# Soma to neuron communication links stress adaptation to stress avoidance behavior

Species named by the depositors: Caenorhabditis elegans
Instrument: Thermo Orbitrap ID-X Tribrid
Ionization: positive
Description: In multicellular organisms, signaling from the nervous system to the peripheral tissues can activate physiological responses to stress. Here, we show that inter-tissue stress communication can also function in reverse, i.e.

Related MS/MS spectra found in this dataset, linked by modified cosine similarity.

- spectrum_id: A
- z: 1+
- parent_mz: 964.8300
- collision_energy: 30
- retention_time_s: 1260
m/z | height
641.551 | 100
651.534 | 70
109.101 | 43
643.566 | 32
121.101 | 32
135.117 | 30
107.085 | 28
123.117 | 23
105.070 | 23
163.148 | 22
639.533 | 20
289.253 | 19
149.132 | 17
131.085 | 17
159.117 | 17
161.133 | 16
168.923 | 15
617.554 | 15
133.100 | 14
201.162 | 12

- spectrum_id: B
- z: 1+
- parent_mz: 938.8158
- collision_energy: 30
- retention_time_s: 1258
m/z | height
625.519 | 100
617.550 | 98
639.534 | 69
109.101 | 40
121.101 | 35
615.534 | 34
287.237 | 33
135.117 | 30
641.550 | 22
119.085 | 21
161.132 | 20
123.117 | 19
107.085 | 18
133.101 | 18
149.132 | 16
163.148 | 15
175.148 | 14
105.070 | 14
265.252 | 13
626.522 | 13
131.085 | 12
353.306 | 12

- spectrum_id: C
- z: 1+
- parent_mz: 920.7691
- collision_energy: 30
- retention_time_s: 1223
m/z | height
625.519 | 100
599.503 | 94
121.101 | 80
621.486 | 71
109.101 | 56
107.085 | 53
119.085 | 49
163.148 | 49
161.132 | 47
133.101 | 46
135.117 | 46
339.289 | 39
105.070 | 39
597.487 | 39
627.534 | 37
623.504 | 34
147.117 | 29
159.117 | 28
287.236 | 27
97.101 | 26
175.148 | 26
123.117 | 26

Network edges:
B - C: 18.047 (+CH6)
A - B: 26.014 (+C2H2)

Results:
B: triacylglycerol; TG 57:6; C60H104O6; [M+NH4]+.
C: Lipid: TG 56:8 (C59H98O6, [M+NH4]+). Sum composition; the individual chains are not resolved.
A: Lipid: TG 59:7 (C62H106O6, [M+NH4]+). Only the total of carbons and double bonds is known.
